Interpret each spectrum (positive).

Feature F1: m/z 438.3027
strong (>30%): 266.286 [C18H36N+ loss of C3H9O6P] 284.297 [C18H38NO+ loss of C3H7O5P] 420.291 [C21H43NO5P+ loss of H2O] 438.301 [C21H45NO6P+ precursor]
medium (5-30%): 55.055 [C4H7+] 56.050 [C3H6N+] 57.071 [C4H9+] 67.055 [C5H7+] 69.071 [C5H9+] 70.066 [C4H8N+] 81.071 [C6H9+] 84.082 [C5H10N+] 98.985 [H4O4P+] 155.012 [C3H8O5P+]
Identity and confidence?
The ion is C21H45NO6P+. Class: Glycerophospholipids. It comes off at 7.7 min.

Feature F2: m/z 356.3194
strong (>30%): 57.034 [C3H5O+] 67.055 [C5H7+] 69.071 [C5H9+] 75.045 [C3H7O2+] 81.071 [C6H9+] 95.086 [C7H11+] 109.102 [C8H13+] 121.102 [C9H13+] 135.118 [C10H15+] 247.244 [C18H31+ loss of C3H11NO3] 339.292 [C21H39O3+ loss of NH3]
medium (5-30%): 55.055 [C4H7+] 83.086 [C6H11+] 93.070 [C7H9+]
What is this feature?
Likely formula C21H38O3 ([M+NH4]+, ion C21H42NO3+). It comes off at 7.8 min.

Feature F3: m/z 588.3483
strong (>30%): 104.108 [C5H14NO+]
medium (5-30%): 86.097 [C5H12N+] 529.274 [C25H47KO7P+ loss of C3H9N] 588.348 [C28H56KNO7P+ precursor]
weak (<5%): 54.956 60.082 71.074 95.087 97.876 165.093 570.170
Best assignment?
[M+K]+ of LPC 20:1, C28H56NO7P. Another ion of the same compound would help confirm this. It comes off at 8.3 min.

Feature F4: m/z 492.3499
strong (>30%): 320.334 [C22H42N+ loss of C3H9O6P] 338.344 [C22H44NO+ loss of C3H7O5P] 474.339 [C25H49NO5P+ loss of H2O] 492.350 [C25H51NO6P+ precursor]
medium (5-30%): 55.055 [C4H7+] 57.071 [C4H9+] 67.055 [C5H7+] 69.071 [C5H9+] 70.066 [C4H8N+] 81.071 [C6H9+] 84.082 [C5H10N+] 95.086 [C7H11+] 98.985 [H4O4P+] 251.049
Best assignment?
[M+H]+ of LPE O-20:2, C25H50NO6P. It comes off at 8.5 min.

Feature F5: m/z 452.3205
strong (>30%): 120.082 [C8H10N+] 166.088 [C9H12NO2+]
medium (5-30%): 67.055 [C5H7+] 79.055 [C6H7+] 81.071 [C6H9+] 91.055 [C7H7+] 93.071 [C7H9+] 95.087 [C7H11+] 105.071 [C8H9+] 119.087 [C9H11+] 133.103 [C10H13+] 203.181 [C15H23+] 287.240 [C20H31O+ loss of C9H11NO2]
weak (<5%): 452.320 [C29H42NO3+ precursor]
Annotation?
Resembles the [M+H]+ spectrum of FA 22:5 amide of phenylalanine (m/z 478.3316); the precursor differs by -C2H2. 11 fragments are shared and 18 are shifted. Likely C29H41NO3, observed as [M+H]+. Most simply C2H2 fewer, position undetermined. The formula is firmer than the structure. It comes off at 8.6 min.

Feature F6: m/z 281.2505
strong (>30%): 55.055 [C4H7+] 57.071 [C4H9+] 67.055 [C5H7+] 69.071 [C5H9+] 81.071 [C6H9+] 83.086 [C6H11+ loss of C12H22O2] 95.086 [C7H11+ loss of C11H22O2] 97.102 [C7H13+ loss of C11H20O2] 109.102 [C8H13+ loss of C10H20O2] 263.239 [C18H31O+ loss of H2O]
medium (5-30%): 93.071 [C7H9+ loss of C11H24O2] 111.118 [C8H15+ loss of C10H18O2] 133.102 [C10H13+ loss of C8H20O2] 245.228 [C18H29+ loss of 2 H2O]
Identity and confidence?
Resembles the [M+H-H2O]+ spectrum of FA 18:1;O methyl ester (m/z 295.2632); the precursor differs by -CH2. 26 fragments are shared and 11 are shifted. That gives C18H33O2+. The scaffold is a hypothesis. It comes off at 8.7 min.

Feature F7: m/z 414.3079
strong (>30%): 56.050 [C3H6N+] 104.054 [C4H10NS+] 133.033 [C5H9O2S+] 150.060 [C5H12NO2S+]
medium (5-30%): 55.055 [C4H7+] 61.011 [C2H5S+] 67.055 [C5H7+] 69.071 [C5H9+] 81.071 [C6H9+] 95.086 [C7H11+] 102.056 [C4H8NO2+] 366.302 [C22H40NO3+ loss of CH4S]
weak (<5%): 83.086 [C6H11+] 414.307 [C23H44NO3S+ precursor]
What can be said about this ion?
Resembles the [M+H]+ spectrum of Met-C16:0 (CCCCCCCCCCCCCCCC(=O)NC(CCSC)C(=O)O, m/z 388.2880); the precursor differs by +C2H2. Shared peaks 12, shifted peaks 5. So [M+H]+ of C23H43NO3S. Reads as C2H2 more (two carbons and a double bond). It comes off at 8.8 min.

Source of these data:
Source: Mus musculus
MS platform: Q Exactive
Study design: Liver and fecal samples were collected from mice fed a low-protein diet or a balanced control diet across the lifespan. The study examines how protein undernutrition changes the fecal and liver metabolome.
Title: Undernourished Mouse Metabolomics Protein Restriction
